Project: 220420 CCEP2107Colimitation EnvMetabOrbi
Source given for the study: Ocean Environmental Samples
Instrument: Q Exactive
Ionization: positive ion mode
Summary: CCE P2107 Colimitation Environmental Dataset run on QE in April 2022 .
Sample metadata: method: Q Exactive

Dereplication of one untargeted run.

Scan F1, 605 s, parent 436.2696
- Vs, above 50% of base peak: 95.0857 [C7H11+],107.0856 [C8H11+],109.1011 [C8H13+],119.0855 [C9H11+],121.1012 [C9H13+],133.1012 [C10H13+],145.1015 [C11H13+],149.0963 [C10H13O+],257.1538 [C17H21O2+],341.2112 [C22H29O3+ (loss of C2H9NO3)],359.1855 [C21H27O5+ (loss of C3H11NO)],369.2062 [C23H29O4+ (loss of CH9NO2)],387.2176 [C23H31O5+ (loss of CH7NO)],401.2352
Likely formula C24H34O6 ([M+NH4]+, ion C24H38NO6+).

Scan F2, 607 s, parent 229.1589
- Vs, above 50% of base peak: 229.1589 [C16H21O+ precursor]
- S, 15-50%: 81.0337 [C5H5O+],105.0700 [C8H9+],107.0856 [C8H11+],161.0963 [C11H13O+ (loss of C5H8)]
- M, 4-15%: 95.0857 [C7H11+],119.0858 [C9H11+],131.0857 [C10H11+ (loss of C6H10O)],133.1012 [C10H13+ (loss of C6H8O)],173.0963 [C12H13O+ (loss of C4H8)],185.0964 [C13H13O+ (loss of C3H8)],187.1119 [C13H15O+ (loss of C3H6)],211.1493 [C16H19+ (loss of H2O)],214.0992
Ion formula C16H21O+; adduct and structure open.

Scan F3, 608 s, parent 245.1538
- Vs, above 50% of base peak: 245.1538 [C16H21O2+ precursor]
- S, 15-50%: 137.0962 [C9H13O+],149.0963 [C10H13O+ (loss of C6H8O)],185.1326 [C14H17+ (loss of C2H4O2)],227.1432 [C16H19O+ (loss of H2O)]
- M, 4-15%: 109.0649 [C7H9O+],121.0649 [C8H9O+],143.0857 [C11H11+],157.1014 [C12H13+ (loss of C4H8O2)],161.0963 [C11H13O+ (loss of C5H8O)],170.1091 [C13H14+•],171.1170 [C13H15+ (loss of C3H6O2)],187.1121 [C13H15O+ (loss of C3H6O)],199.1481 [C15H19+ (loss of CH2O2)]
Ion formula C16H21O2+; adduct and structure open.

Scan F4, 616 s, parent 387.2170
- Vs, above 50% of base peak: 355.1907 [C22H27O4+ (loss of CH4O)],387.2148 [C23H31O5+ precursor]
- S, 15-50%: 81.0702 [C6H9+],93.0700 [C7H9+],95.0856 [C7H11+],107.0856 [C8H11+],109.0650 [C7H9O+],109.1013 [C8H13+],119.0858 [C9H11+],121.1013 [C9H13+],133.1011 [C10H13+],145.1014 [C11H13+],157.1012 [C12H13+],327.1959 [C21H27O3+ (loss of C2H4O2)]
Ion formula C23H31O5+; adduct and structure open.

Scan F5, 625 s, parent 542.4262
- Vs, above 50% of base peak: 89.0598 [C4H9O2+]
- S, 15-50%: 85.1013 [C6H13+],133.0860 [C6H13O3+],229.2165 [C14H29O2+]
- M, 4-15%: 83.0858 [C6H11+],87.0442 [C4H7O2+],107.0855 [C8H11+],109.1011 [C8H13+],119.0857 [C9H11+],131.1068 [C7H15O2+],145.1015 [C11H13+],177.1124 [C8H17O4+],239.1487 [C10H23O6+],273.2427 [C16H33O3+]
Likely formula C27H56O9 ([M+NH4]+, ion C27H60NO9+). Class: Organooxygen compounds.
